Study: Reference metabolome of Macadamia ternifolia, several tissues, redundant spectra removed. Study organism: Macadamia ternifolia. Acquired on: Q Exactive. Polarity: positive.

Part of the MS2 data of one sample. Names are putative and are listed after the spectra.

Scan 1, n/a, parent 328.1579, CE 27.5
mz:69.0343 int:100 [C4H5O+]; mz:76.0223 int:13 [C2H6NS+]; mz:98.9847 int:31; mz:109.0288 int:3; mz:109.1017 int:5 [C8H13+]; mz:113.0060 int:6 [C5H5OS+]; mz:122.0273 int:6 [C3H8NO2S+]; mz:139.1119 int:22 [C9H15O+]; mz:151.0754 int:10 [C9H11O2+]; mz:174.9923 int:4; mz:183.0476 int:12 [C9H11O2S+]; mz:207.1382 int:65 [C13H19O2+]; mz:239.1101 int:11 [C13H19O2S+ loss of C3H7NO2]; mz:328.1575 int:10 [C16H26NO4S+ (precursor)]
Scan 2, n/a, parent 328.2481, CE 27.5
mz:67.0550 int:29 [C5H7+]; mz:69.0707 int:22 [C5H9+]; mz:79.0550 int:24 [C6H7+]; mz:81.0706 int:64 [C6H9+]; mz:91.0548 int:19 [C7H7+]; mz:93.0705 int:16 [C7H9+]; mz:95.0860 int:19 [C7H11+]; mz:98.9847 int:73; mz:105.0703 int:20 [C8H9+]; mz:109.0650 int:21 [C7H9O+]; mz:133.1016 int:16 [C10H13+]; mz:147.1169 int:14 [C11H15+]; mz:275.2007 int:100 [C18H27O2+ loss of 2 H2O + NH3]; mz:293.2112 int:58 [C18H29O3+ loss of H2O + NH3]
Scan 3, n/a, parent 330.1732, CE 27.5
mz:69.0343 int:60 [C4H5O+]; mz:93.0705 int:11 [C7H9+]; mz:95.0861 int:13 [C7H11+]; mz:98.9847 int:35; mz:107.0859 int:17 [C8H11+]; mz:121.1014 int:26 [C9H13+]; mz:122.0273 int:49 [C3H8NO2S+]; mz:123.1172 int:13 [C9H15+]; mz:125.0964 int:27 [C8H13O+]; mz:135.0806 int:16 [C9H11O+]; mz:173.1327 int:29 [C13H17+]; mz:191.1431 int:100 [C13H19O+]; mz:209.1537 int:100 [C13H21O2+]; mz:241.1257 int:17 [C13H21O2S+ loss of C3H7NO2]
Scan 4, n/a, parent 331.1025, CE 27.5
mz:85.0291 int:2 [C4H5O2+]; mz:98.9847 int:22; mz:123.0444 int:7 [C7H7O2+]; mz:127.0392 int:10 [C6H7O3+]; mz:151.0391 int:15 [C8H7O3+]; mz:169.0497 int:100 [C8H9O4+]; mz:170.0532 int:2; mz:176.9897 int:2
Scan 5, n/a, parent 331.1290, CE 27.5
mz:81.0706 int:7 [C6H9+]; mz:94.0657 int:16 [C6H8N+]; mz:98.9847 int:30; mz:122.0604 int:34 [C7H8NO+]; mz:127.0393 int:7 [C6H7O3+]; mz:129.0660 int:6 [C5H9N2O2+]; mz:140.0707 int:46 [C7H10NO2+]; mz:144.0446 int:6 [C9H6NO+]; mz:146.0602 int:22 [C9H8NO+]; mz:148.0757 int:9 [C9H10NO+]; mz:172.0395 int:23 [C10H6NO2+]; mz:190.0500 int:100 [C10H8NO3+]; mz:192.0654 int:11 [C10H10NO3+]; mz:331.1310 int:18 [C17H19N2O5+ (precursor)]
Scan 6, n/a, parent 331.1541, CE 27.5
mz:91.0548 int:26 [C7H7+]; mz:98.9847 int:22; mz:119.0495 int:18 [C8H7O+]; mz:137.0598 int:85 [C8H9O2+]; mz:151.0755 int:100 [C9H11O2+]; mz:163.0754 int:21 [C10H11O2+]; mz:189.0912 int:34 [C12H13O2+]; mz:195.0806 int:22 [C14H11O+]; mz:227.1068 int:25 [C15H15O2+]; mz:253.0860 int:16 [C16H13O3+ loss of C3H10O2]; mz:255.1016 int:29 [C16H15O3+ loss of C3H8O2]; mz:285.1119 int:20 [C17H17O4+ loss of C2H6O]; mz:287.1280 int:51 [C17H19O4+ loss of C2H4O]; mz:313.1429 int:18
Scan 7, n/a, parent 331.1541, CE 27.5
mz:91.0549 int:31 [C7H7+]; mz:98.9847 int:46; mz:119.0495 int:19 [C8H7O+]; mz:137.0598 int:87 [C8H9O2+]; mz:151.0755 int:100 [C9H11O2+]; mz:163.0756 int:23 [C10H11O2+]; mz:189.0912 int:39 [C12H13O2+]; mz:195.0807 int:25 [C14H11O+]; mz:227.1067 int:31 [C15H15O2+]; mz:255.1018 int:30 [C16H15O3+ loss of C3H8O2]; mz:285.1121 int:22 [C17H17O4+ loss of C2H6O]; mz:287.1280 int:63 [C17H19O4+ loss of C2H4O]; mz:313.1436 int:18 [C19H21O4+ loss of H2O]; mz:316.0575 int:21
Scan 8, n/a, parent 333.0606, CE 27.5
mz:98.9847 int:8; mz:167.0341 int:18 [C8H7O4+]; mz:171.0442 int:6 [C11H7O2+]; mz:193.0134 int:12 [C9H5O5+]; mz:199.0392 int:13 [C12H7O3+]; mz:227.0339 int:7 [C13H7O4+]; mz:228.0419 int:6; mz:245.0445 int:10 [C13H9O5+ loss of C3H4O3]; mz:255.0290 int:100; mz:256.0363 int:12 [C14H8O5+•]; mz:273.0396 int:8 [C14H9O6+ loss of C2H4O2]; mz:301.0341 int:8 [C15H9O7+ loss of CH4O]; mz:315.0500 int:83 [C16H11O7+ loss of H2O]; mz:333.0608 int:29 [C16H13O8+ (precursor)]
Scan 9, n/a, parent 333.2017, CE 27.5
mz:55.0551 int:13 [C4H7+]; mz:72.0816 int:63 [C4H10N+]; mz:84.0451 int:61 [C4H6NO+]; mz:85.0292 int:9 [C4H5O2+]; mz:86.0971 int:15 [C5H12N+]; mz:98.9848 int:8; mz:110.0968 int:68 [C7H12N+]; mz:111.0444 int:8 [C6H7O2+]; mz:138.0914 int:87 [C8H12NO+]; mz:156.1021 int:35 [C8H14NO2+]; mz:174.1126 int:100 [C8H16NO3+]; mz:297.1810 int:93 [C15H25N2O4+ loss of 2 H2O]; mz:315.1918 int:14 [C15H27N2O5+ loss of H2O]; mz:333.2021 int:91 [C15H29N2O6+ (precursor)]
Scan 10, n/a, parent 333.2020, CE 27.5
mz:55.0551 int:10 [C4H7+]; mz:72.0816 int:54 [C4H10N+]; mz:84.0451 int:56 [C4H6NO+]; mz:86.0971 int:13 [C5H12N+]; mz:110.0969 int:55 [C7H12N+]; mz:111.0446 int:9 [C6H7O2+]; mz:128.0472 int:11; mz:138.0915 int:80 [C8H12NO+]; mz:139.0391 int:11 [C7H7O3+]; mz:156.1021 int:31 [C8H14NO2+]; mz:174.1127 int:100 [C8H16NO3+]; mz:297.1812 int:78 [C15H25N2O4+ loss of 2 H2O]; mz:315.1920 int:13 [C15H27N2O5+ loss of H2O]; mz:333.2024 int:77 [C15H29N2O6+ (precursor)]
Scan 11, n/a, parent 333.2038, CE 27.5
mz:67.0550 int:11 [C5H7+]; mz:79.0548 int:8 [C6H7+]; mz:81.0705 int:14 [C6H9+]; mz:91.0550 int:9 [C7H7+]; mz:93.0704 int:10 [C7H9+]; mz:95.0860 int:10 [C7H11+]; mz:98.9847 int:68; mz:109.1014 int:9 [C8H13+]; mz:119.0858 int:14 [C9H11+]; mz:121.1015 int:8 [C9H13+]; mz:176.9884 int:10; mz:271.2462 int:18; mz:315.1928 int:18 [C18H28NaO3+ loss of H2O]; mz:333.2039 int:100 [C18H30NaO4+ (precursor)]
Scan 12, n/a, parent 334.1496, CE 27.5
mz:61.0292 int:4; mz:69.0343 int:7 [C4H5O+]; mz:85.0291 int:27 [C4H5O2+]; mz:91.0548 int:10 [C7H7+]; mz:97.0289 int:7 [C5H5O2+]; mz:119.0492 int:7 [C8H7O+]; mz:123.0444 int:4 [C7H7O2+]; mz:127.0393 int:4; mz:132.0446 int:20; mz:137.0598 int:100 [C8H9O2+]; mz:145.0262 int:5; mz:145.0495 int:8 [C6H9O4+]; mz:155.0704 int:10 [C8H11O3+]; mz:180.0868 int:5 [C6H14NO5+]
Scan 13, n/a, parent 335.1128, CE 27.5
mz:53.0395 int:5 [C4H5+]; mz:67.0550 int:4; mz:81.0343 int:32 [C5H5O+]; mz:81.0704 int:7 [C6H9+]; mz:91.0548 int:4; mz:95.0861 int:4; mz:105.0705 int:5 [C8H9+]; mz:107.0861 int:4 [C8H11+]; mz:109.0289 int:100 [C6H5O2+]; mz:167.0706 int:13 [C9H11O3+]; mz:209.0802 int:5; mz:221.0804 int:5 [C12H13O4+]; mz:317.1024 int:8 [C17H17O6+ loss of H2O]; mz:335.1132 int:10 [C17H19O7+ (precursor)]
Scan 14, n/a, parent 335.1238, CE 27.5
mz:67.0551 int:9 [C5H7+]; mz:69.0707 int:100 [C5H9+]; mz:81.0706 int:9 [C6H9+]; mz:95.0860 int:9 [C7H11+]; mz:97.0653 int:16 [C6H9O+]; mz:150.0551 int:80 [C8H8NO2+]; mz:166.0500 int:30 [C8H8NO3+]; mz:218.1176 int:30 [C13H16NO2+]; mz:228.1019 int:16 [C14H14NO2+]; mz:246.1125 int:26 [C14H16NO3+ loss of C2H3NO3]; mz:287.1028 int:8 [C15H15N2O4+ loss of CH4O2]; mz:289.1179 int:11 [C15H17N2O4+ loss of CH2O2]; mz:317.1131 int:30 [C16H17N2O5+ loss of H2O]; mz:335.1239 int:34 [C16H19N2O6+ (precursor)]
Scan 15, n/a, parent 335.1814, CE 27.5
mz:56.0504 int:2; mz:81.0706 int:2; mz:84.0814 int:100 [C5H10N+]; mz:85.0291 int:2; mz:85.0652 int:2; mz:123.0444 int:3; mz:129.1024 int:18 [C6H13N2O+]; mz:130.0864 int:33 [C6H12NO2+]; mz:132.0445 int:10 [C8H6NO+]; mz:147.1128 int:38 [C6H15N2O2+]; mz:155.0814 int:4; mz:289.1756 int:3; mz:317.1723 int:2; mz:335.1813 int:46 [C14H27N2O7+ (precursor)]
Scan 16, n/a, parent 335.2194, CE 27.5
mz:67.0548 int:1 [C5H7+]; mz:70.8960 int:1; mz:81.0706 int:1 [C6H9+]; mz:93.0704 int:1 [C7H9+]; mz:95.0860 int:1 [C7H11+]; mz:221.1149 int:1 [C11H18NaO3+]; mz:317.2101 int:1 [C18H30NaO3+ loss of H2O]; mz:335.2193 int:100 [C18H32NaO4+ (precursor)]
Scan 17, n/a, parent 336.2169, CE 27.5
mz:55.0551 int:10 [C4H7+]; mz:67.0550 int:7 [C5H7+]; mz:71.0863 int:19 [C5H11+]; mz:79.0549 int:8 [C6H7+]; mz:81.0343 int:7 [C5H5O+]; mz:81.0706 int:10 [C6H9+]; mz:97.1019 int:7 [C7H13+]; mz:99.0810 int:12 [C6H11O+]; mz:125.0965 int:7 [C8H13O+]; mz:166.1225 int:9 [C10H16NO+]; mz:189.1119 int:8 [C9H17O4+]; mz:193.1225 int:100 [C12H17O2+]; mz:291.1955 int:10 [C18H27O3+ loss of CH3NO]; mz:318.2065 int:20 [C19H28NO3+ loss of H2O]
Scan 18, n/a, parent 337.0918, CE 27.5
mz:131.0493 int:68 [C9H7O+]; mz:161.0599 int:23 [C10H9O2+]; mz:169.0647 int:22 [C12H9O+]; mz:187.0392 int:41 [C11H7O3+]; mz:191.0703 int:65 [C11H11O3+]; mz:204.0417 int:34 [C11H8O4+•]; mz:215.0705 int:27 [C13H11O3+]; mz:219.0655 int:61 [C12H11O4+]; mz:245.0446 int:26 [C13H9O5+ loss of C3H8O3]; mz:257.0810 int:30 [C15H13O4+ loss of CH4O4]; mz:260.0679 int:38 [C14H12O5+•]; mz:275.0913 int:100 [C15H15O5+ loss of CH2O3]; mz:277.0707 int:63 [C14H13O6+ loss of C2H4O2]; mz:319.0815 int:23 [C16H15O7+ loss of H2O]
Scan 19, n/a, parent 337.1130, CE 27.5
mz:69.0343 int:100 [C4H5O+]; mz:81.0342 int:43 [C5H5O+]; mz:83.0498 int:46 [C5H7O+]; mz:85.0291 int:91 [C4H5O2+]; mz:97.0290 int:38 [C5H5O2+]; mz:109.0288 int:42 [C6H5O2+]; mz:111.0445 int:71 [C6H7O2+]; mz:121.0287 int:64 [C7H5O2+]; mz:127.0392 int:88 [C6H7O3+]; mz:129.0548 int:82 [C6H9O3+]; mz:139.0391 int:22 [C7H7O3+]; mz:145.0496 int:30 [C6H9O4+]; mz:147.0653 int:39 [C6H11O4+]; mz:175.0602 int:34 [C7H11O5+]
Scan 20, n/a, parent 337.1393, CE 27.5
mz:69.0344 int:3; mz:85.0291 int:4 [C4H5O2+]; mz:103.0545 int:3; mz:121.0287 int:3; mz:130.0653 int:36 [C9H8N+]; mz:131.0494 int:2; mz:132.0445 int:7 [C8H6NO+]; mz:148.0756 int:8 [C9H10NO+]; mz:157.0762 int:50 [C10H9N2+]; mz:158.0840 int:5; mz:175.0867 int:100 [C10H11N2O+]; mz:176.0908 int:3; mz:188.0918 int:3; mz:337.1392 int:50 [C16H21N2O6+ (precursor)]

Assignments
1 (328.1579): The ion is C16H26NO4S+.
2 (328.2481): C18H34NO4+; most likely C18H30O4 as [M+NH4]+. No structure assigned.
3 (330.1732): C16H28NO4S+; most likely C16H27NO4S as [M+H]+. No structure assigned. Class: Carboxylic acids and derivatives.
4 (331.1025): [M+H]+, C14H18O9, CC(=O)c1c(O)cc(OC2OC(CO)C(O)C(O)C2O)cc1O, Phloracetophenone 4'-O-glucoside [level 2] Isomers are not excluded.
5 (331.1290): Ion formula probably C17H19N2O5+.
6 (331.1541): The ion is C19H23O5+.
7 (331.1541): The ion is C19H23O5+.
8 (333.0606): C16H13O8+; most likely C16H12O8 as [M+H]+. No structure assigned.
9 (333.2017): C15H29N2O6+; most likely C15H28N2O6 as [M+H]+. No structure assigned. Class: Carboxylic acids and derivatives.
10 (333.2020): C15H29N2O6+; most likely C15H28N2O6 as [M+H]+. No structure assigned.
11 (333.2038): C18H30NaO4+; most likely C18H30O4 as [M+Na]+. No structure assigned.
12 (334.1496): The ion is C14H24NO8+.
13 (335.1128): C17H19O7+; most likely C17H18O7 as [M+H]+. No structure assigned.
Structure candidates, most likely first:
COc1cc(CCC(=O)OCc2ccc(C=O)o2)cc(OC)c1O as [M+H]+ (in silico) 0.14
OCc1ccc(C2OCC3(CO2)COC(c2ccc(CO)o2)OC3)o1 as [M+H-H2O]+ 0.12
other 0.74
14 (335.1238): The ion is C16H19N2O6+.
15 (335.1814): Ion formula probably C14H27N2O7+.
16 (335.2194): The ion is C18H32NaO4+.
17 (336.2169): C19H30NO4+; most likely C19H29NO4 as [M+H]+. No structure assigned.
18 (337.0918): The ion is C16H17O8+.
19 (337.1130): The ion is C13H21O10+.
Structure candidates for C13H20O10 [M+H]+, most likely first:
CC(O)(CC(=O)O)CC(=O)OC1CC(O)(C(=O)O)CC(O)C1O 0.07
O=C(O)C1C(OC2CC(O)C(O)C(CO)O2)C(O)C(O)C2OC21 0.04
other 0.89
20 (337.1393): C16H21N2O6+; most likely C16H20N2O6 as [M+H]+. No structure assigned.
